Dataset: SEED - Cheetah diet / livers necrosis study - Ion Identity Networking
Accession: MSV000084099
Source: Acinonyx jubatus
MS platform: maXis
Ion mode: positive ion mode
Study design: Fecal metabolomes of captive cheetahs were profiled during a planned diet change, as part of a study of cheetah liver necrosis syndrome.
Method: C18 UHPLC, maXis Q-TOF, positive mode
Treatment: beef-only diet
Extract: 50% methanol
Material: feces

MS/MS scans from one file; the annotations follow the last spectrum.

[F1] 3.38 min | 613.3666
74.0615/3, 86.0972/9 <C5H12N+>, 112.0871/3 <C5H10N3+>, 129.1035/2 <C6H13N2O+>, 143.0825/2 <C6H11N2O2+>, 156.1124/3, 158.0919/4, 175.1193/16 <C6H15N4O2+>, 176.1220/3, 187.1440/6 <C9H19N2O2+>, 197.1282/3, 215.1406/2 <C10H19N2O3+>, 271.1766/6 <C12H23N4O3+>, 298.1762/1, 300.1898/3 <C9H26N5O6+>, 326.1701/9, 372.2249/4 <C16H30N5O5+>, 393.2499/2, 411.2590/2, 569.3408/4 <C25H45N8O7+>, 595.3602/2 <C27H47N8O7+>, 613.3670/100 <precursor>
[F2] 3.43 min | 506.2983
72.0813/8 <C4H10N+>, 83.0616/10 <C4H7N2+>, 84.0451/11 <C4H6NO+>, 86.0968/60 <C5H12N+>, 101.0720/28 <C4H9N2O+>, 120.0816/31 <C8H10N+>, 166.0871/54 <C9H12NO2+>, 171.1167/9 <C13H15+>, 173.1301/11, 185.1647/58 <C10H21N2O+>, 186.1685/9, 187.1447/13 <C9H19N2O2+>, 213.1595/18, 228.1340/15, 229.1406/8, 230.1234/8, 231.1147/40 <C13H15N2O2+>, 276.1335/100, 277.1197/61 <C14H17N2O4+>, 278.1223/13, 294.1464/25 <C14H20N3O4+>, 341.2186/10 <C16H29N4O4+>
[F3] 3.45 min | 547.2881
70.0663/14 <C4H8N+>, 120.0814/26 <C8H10N+>, 130.0644/12, 137.0604/10 <C8H9O2+>, 141.1023/37 <C7H13N2O+>, 142.1082/4, 169.0981/77 <C8H13N2O2+>, 170.0998/11, 175.0882/13 <C10H11N2O+>, 181.0502/19 <C9H9O4+>, 187.1101/5, 189.1229/24, 217.0962/13, 227.1180/6 <C14H15N2O+>, 234.1238/50 <C12H16N3O2+>, 235.1267/7, 262.1178/10, 268.1643/5, 286.1760/100, 287.1784/13, 300.1347/4 <C16H18N3O3+>, 359.1708/7
[F4] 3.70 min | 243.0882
103.0543/5 <C8H7+>, 118.0670/4, 130.0653/6 <C9H8N+>, 145.0759/22 <C9H9N2+>, 157.0668/5, 170.0718/22 <C10H8N3+>, 172.0875/100 <C10H10N3+>, 173.0902/10, 198.0670/88 <C11H8N3O+>, 199.0689/8, 200.0826/10 <C11H10N3O+>, 216.0773/43 <C11H10N3O2+>, 217.0804/6, 243.0879/51 <precursor>
[F5] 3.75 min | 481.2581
85.0292/41 <C4H5O2+>, 110.0719/8, 126.0223/45 <C2H8NO3S+>, 136.0749/15, 144.1022/20 <C7H14NO2+>, 149.1326/30 <C11H17+>, 167.1432/16 <C11H19O+>, 168.1009/4, 188.0708/6 <C11H10NO2+>, 213.1492/14 <C12H21O3+>, 231.1596/27 <C12H23O4+>, 232.1637/4, 269.1748/14 <C15H25O4+>, 292.1533/4, 297.1687/9, 302.1440/20 <C14H24NO4S+>, 320.1544/16 <C14H26NO5S+>, 321.1513/5, 355.2603/11 <C19H35N2O4+>, 356.2437/100 <C19H34NO5+>, 357.2470/25, 481.2578/79 <precursor>
[F6] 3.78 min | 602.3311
84.0445/16 <C4H6NO+>, 86.0966/37 <C5H12N+>, 101.0716/100 <C4H9N2O+>, 143.1187/97 <C7H15N2O+>, 159.0923/29 <C10H11N2+>, 171.1140/80 <C8H15N2O2+>, 187.1446/18 <C9H19N2O2+>, 215.1400/26 <C10H19N2O3+>, 245.0788/35, 269.1384/20 <C14H21O5+>, 270.1236/35, 271.1772/13 <C12H23N4O3+>, 287.1425/77 <C19H17N3+•>, 298.1239/26 <C21H16NO+>, 299.1711/89, 304.1645/28, 312.1616/14 <C19H22NO3+>, 358.1639/19, 414.2112/37 <C16H28N7O6+>, 415.2048/15 <C26H27N2O3+>, 457.2556/12 <C23H33N6O4+>, 485.2530/26
[F7] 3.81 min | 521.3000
86.0972/95 <C5H12N+>, 87.1029/6, 102.0565/7, 120.0821/29 <C8H10N+>, 166.0882/44, 167.0911/8, 182.0818/6 <C9H12NO3+>, 187.1444/13 <C9H19N2O2+>, 199.1809/100 <C11H23N2O+>, 200.1861/13, 215.1393/22 <C10H19N2O3+>, 227.1764/59 <C12H23N2O2+>, 228.1780/9, 231.1140/29 <C13H15N2O2+>, 243.1364/27 <C14H17N3O+•>, 271.0600/29, 272.0609/8, 277.1193/59 <C14H17N2O4+>, 278.1216/11, 295.1303/10 <C14H19N2O5+>, 295.1639/15, 356.2166/10
[F8] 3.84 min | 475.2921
70.0652/9 <C4H8N+>, 120.0817/28 <C8H10N+>, 121.0820/6, 136.0736/5, 169.1337/6 <C9H17N2O+>, 185.1691/4, 188.0716/5 <C11H10NO2+>, 217.1366/11, 219.1490/14 <C13H19N2O+>, 229.1555/100 <C11H21N2O3+>, 230.1591/11, 245.1307/4
[F9] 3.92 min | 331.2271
105.0704/19 <C8H9+>, 107.0867/30 <C8H11+>, 119.0878/19, 135.1184/18, 143.0845/23, 145.1017/27 <C11H13+>, 147.0813/15 <C10H11O+>, 147.1167/26 <C11H15+>, 149.0599/26 <C9H9O2+>, 157.1028/32, 159.1175/33 <C12H15+>, 161.0956/25, 173.0962/17 <C12H13O+>, 175.1124/35 <C12H15O+>, 183.1168/14 <C14H15+>, 197.1349/14, 253.1950/100 <C19H25+>, 254.1999/16, 271.2071/50 <C19H27O+>, 295.2052/15, 313.2172/23 <C21H29O2+>, 331.2272/25 <precursor>
[F10] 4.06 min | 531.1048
255.0664/17 <C15H11O4+>, 256.0691/3, 274.0390/25, 277.0475/100 <C15H10NaO4+>, 278.0514/17, 283.0442/18, 293.0122/4, 311.0236/4, 329.0349/6
[F11] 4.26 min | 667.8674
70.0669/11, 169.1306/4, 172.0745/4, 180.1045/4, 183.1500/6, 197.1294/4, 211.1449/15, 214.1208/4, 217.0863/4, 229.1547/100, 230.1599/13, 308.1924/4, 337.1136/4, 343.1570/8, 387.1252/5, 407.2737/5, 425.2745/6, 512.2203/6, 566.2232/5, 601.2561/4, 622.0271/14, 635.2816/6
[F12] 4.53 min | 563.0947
271.0603/92 <C15H11O5+>, 272.0641/20, 273.0643/3, 293.0426/100 <C15H10NaO5+>, 294.0458/17, 309.0085/18, 311.0527/6 <C15H12NaO6+>, 327.0194/15, 328.0208/3, 345.0299/22, 346.0321/4, 363.0394/24, 364.0435/6
[F13] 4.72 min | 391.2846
105.0700/10 <C8H9+>, 107.0857/8 <C8H11+>, 119.0858/9 <C9H11+>, 121.1026/7 <C9H13+>, 133.1016/10 <C10H13+>, 135.1171/7 <C10H15+>, 145.1018/16 <C11H13+>, 147.1174/13 <C11H15+>, 157.1023/8 <C12H13+>, 159.1178/17 <C12H15+>, 161.1326/12 <C12H17+>, 173.1337/10 <C13H17+>, 185.1318/9, 199.1488/7 <C15H19+>, 207.1390/10 <C13H19O2+>, 213.1646/18 <C16H21+>, 241.1959/11 <C18H25+>, 261.1850/11 <C17H25O2+>, 319.2432/10 <C24H31+>, 337.2532/21 <C24H33O+>, 355.2637/100 <C24H35O2+>, 356.2680/21
[F14] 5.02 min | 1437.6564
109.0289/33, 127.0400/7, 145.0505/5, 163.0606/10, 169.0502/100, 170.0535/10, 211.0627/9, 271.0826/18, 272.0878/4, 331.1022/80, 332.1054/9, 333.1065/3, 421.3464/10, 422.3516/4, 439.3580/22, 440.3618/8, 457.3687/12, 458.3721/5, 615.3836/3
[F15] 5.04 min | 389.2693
95.0871/32, 105.0709/28 <C8H9+>, 145.1015/27 <C11H13+>, 157.1010/28 <C12H13+>, 159.1175/35 <C12H15+>, 169.1024/24 <C13H13+>, 171.1194/25, 183.1167/23 <C14H15+>, 185.1335/26 <C14H17+>, 197.1327/39 <C15H17+>, 209.1308/31, 211.1494/37 <C16H19+>, 225.1649/27 <C17H21+>, 227.1428/36, 235.1467/24, 245.1530/37, 253.1589/23, 317.2286/39 <C24H29+>, 335.2385/100 <C24H31O+>, 336.2410/28, 353.2479/85 <C24H33O2+>, 371.2604/31 <C24H35O3+>
[F16] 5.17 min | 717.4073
85.0293/3, 91.0397/4 <C3H7O3+>, 145.0506/7 <C6H9O4+>, 163.0608/14 <C6H11O5+>, 207.1400/3, 215.1788/3, 221.1520/3, 247.1696/3, 339.2701/10 <C24H35O+>, 357.2795/100 <C24H37O2+>, 358.2841/27, 359.2846/4, 375.2892/4
[F17] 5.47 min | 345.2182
123.0557/6 <C6H7N2O+>, 146.0604/29 <C9H8NO+>, 147.0565/23 <C8H7N2O+>, 160.0649/6, 161.0712/14 <C9H9N2O+>, 162.0558/9 <C9H8NO2+>, 170.0609/5 <C11H8NO+>, 172.0386/8, 184.0751/16, 185.0743/8, 187.0865/6 <C11H11N2O+>, 199.0885/6, 201.0670/5 <C11H9N2O2+>, 201.1030/5 <C12H13N2O+>, 205.0627/6, 206.0681/16, 216.0658/10 <C12H10NO3+>, 219.0774/18 <C11H11N2O3+>, 284.2006/42 <C19H26NO+>, 285.1972/100 <C18H25N2O+>, 286.2000/22, 345.2179/26 <precursor>
[F18] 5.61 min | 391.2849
107.0860/31 <C8H11+>, 119.0859/28 <C9H11+>, 121.1014/23 <C9H13+>, 133.1018/34 <C10H13+>, 135.1170/21 <C10H15+>, 145.1017/43 <C11H13+>, 147.1175/57 <C11H15+>, 149.1337/23 <C11H17+>, 159.1172/28 <C12H15+>, 161.1331/78 <C12H17+>, 175.1486/24 <C13H19+>, 187.1486/23 <C14H19+>, 199.1489/35 <C15H19+>, 201.1644/42 <C15H21+>, 213.1646/36 <C16H21+>, 215.1800/58 <C16H23+>, 309.2578/71 <C23H33+>, 319.2433/20 <C24H31+>, 327.2691/75 <C23H35O+>, 337.2523/47 <C24H33O+>, 355.2632/100 <C24H35O2+>, 356.2647/24
[F19] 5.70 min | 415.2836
107.0863/20 <C8H11+>, 109.1032/8, 133.1022/11 <C10H13+>, 135.1172/18 <C10H15+>, 147.1161/12, 149.1332/12 <C11H17+>, 161.1313/11, 175.1501/17, 187.1470/8, 193.1241/11, 195.1382/13 <C12H19O2+>, 201.1652/12 <C15H21+>, 215.1810/11 <C16H23+>, 229.1967/7 <C17H25+>, 247.1708/10 <C16H23O2+>, 321.2617/8, 357.2791/77, 358.2802/14, 397.2703/21, 413.2324/8, 413.2705/8, 415.2820/100 <precursor>
[F20] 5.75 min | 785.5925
135.1172/3, 321.2599/3, 339.2688/16 <C24H35O+>, 340.2717/5, 357.2795/100 <C24H37O2+>, 358.2827/29, 359.2852/3, 375.2888/9

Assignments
F1 (613.3666): Likely formula C27H48N8O8 ([M+H]+, ion C27H49N8O8+).
F2 (506.2983): Likely formula C25H39N5O6 ([M+H]+, ion C25H40N5O6+).
Structure candidates for C25H39N5O6 [M+H]+, most likely first: 20% CCC(C)C(N)C(=O)NC(C(=O)NC(CCC(N)=O)C(=O)NC(Cc1ccccc1)C(=O)O)C(C)C (in silico) | 80% none of these
F3 (547.2881): Likely formula C26H38N6O7 ([M+H]+, ion C26H39N6O7+).
Structure candidates for C26H38N6O7 [M+H]+, most likely first: 23% CC(NC(=O)C1CCCN1C(=O)C(Cc1ccccc1)NC(=O)C(N)CC(N)=O)C(=O)NC(C(=O)O)C(C)C (in silico) | 77% none of these
F4 (243.0882): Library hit: lumichrome; C12H10N4O2; [M+H]+; Cc1cc2nc3nc(O)nc(O)c3nc2cc1C.
F5 (481.2581): Likely formula C21H40N2O8S ([M+H]+, ion C21H41N2O8S+).
Structure candidates for C21H40N2O8S [M+H]+, most likely first: 22% C[N+](C)(C)CC(CC(=O)[O-])OC(=O)CCCCCCCCCCC(=O)NCCS(=O)(=O)O (in silico) | 78% none of these
F6 (602.3311): Likely formula C29H43N7O7 ([M+H]+, ion C29H44N7O7+).
Structure candidates for C29H43N7O7 [M+H]+, most likely first: 7% CC(C)CC(NC(=O)CN)C(=O)NC(CCC(N)=O)C(=O)NC(Cc1c[nH]c2ccccc12)C(=O)NC(C(=O)O)C(C)C (in silico) | 5% CCC(C)C(NC(=O)CN)C(=O)NC(CCC(N)=O)C(=O)NC(Cc1c[nH]c2ccccc12)C(=O)NC(C(=O)O)C(C)C (in silico) | 88% none of these
F7 (521.3000): Likely formula C26H40N4O7 ([M+H]+, ion C26H41N4O7+).
Structure candidates for C26H40N4O7 [M+H]+, most likely first: 11% CCC(C)C(N)C(=O)NC(C(=O)NC(CCC(=O)O)C(=O)NC(Cc1ccccc1)C(=O)O)C(C)CC (in silico) | 4% CCC(C)C(N)C(=O)NC(CC(C)C)C(=O)NC(CCC(=O)O)C(=O)NC(Cc1ccccc1)C(=O)O (in silico) | 4% CCC(C)C(NC(=O)C(N)CC(C)C)C(=O)NC(CCC(=O)O)C(=O)NC(Cc1ccccc1)C(=O)O (in silico) | 81% none of these
F8 (475.2921): The ion is C25H39N4O5+.
F9 (331.2271): The ion is C21H31O3+.
F10 (531.1048): The ion is C30H20NaO8+.
F11 (667.8674): Unassigned.
F12 (563.0947): The ion is C30H20NaO10+. Class: Isoflavonoids.
F13 (391.2846): Putatively cholic acid (C24H40O5, [M+H-H2O]+): CC(CCC(=O)O)C1CCC2C3C(O)CC4CC(O)CCC4(C)C3CC(O)C12C Alternative with the same formula: Muricholic acid (CC(CCC(=O)O)C1CCC2C3C(O)C(O)C4CC(O)CCC4(C)C3CCC12C).
F14 (1437.6564): Level 3: C67H104O33 | [M+H]+ | soyasaponin Ab or isomer | CC(=O)OCC1OC(OC2C(O)COC(OC3C(O)C(C)(C)CC4C5=CCC6C7(C)CCC(OC8OC(C(=O)O)C(O)C(O)C8OC8OC(CO)C(O)C(O)C8OC8OC(CO)C(O)C(O)C8O)C(C)(CO)C7CCC6(C)C5(C)CCC43C)C2O)C(OC(C)=O)C(OC(C)=O)C1OC(C)=O
F15 (389.2693): The ion is C24H37O4+.
F16 (717.4073): The ion is C36H61O14+.
F17 (345.2182): Likely formula C20H28N2O3 ([M+H]+, ion C20H29N2O3+).
F18 (391.2849): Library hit: 12-Ketolithocholic acid; C24H38O4; [M+H]+; CC(CCC(=O)O)C1CCC2C3CCC4CC(O)CCC4(C)C3CC(=O)C12C.
F19 (415.2836): Level 3: C24H40O4 | [M+Na]+ | ChenoDeoxyCholic acid or isomer | CC(CCC(=O)O)C1CCC2C3C(O)CC4CC(O)CCC4(C)C3CCC12C Could also be Deoxycholic acid (CC(CCC(=O)O)C1CCC2C3CCC4CC(O)CCC4(C)C3CC(O)C12C).
F20 (785.5925): The ion is C48H81O8+.
Structure candidates for C24H40O4 [2M+H]+, most likely first: 30% ChenoDeoxyCholic acid, CC(CCC(=O)O)C1CCC2C3C(O)CC4CC(O)CCC4(C)C3CCC12C | 6% Hyodeoxycholic acid, CC(CCC(=O)O)C1CCC2C3CC(O)C4CC(O)CCC4(C)C3CCC12C | 64% none of these
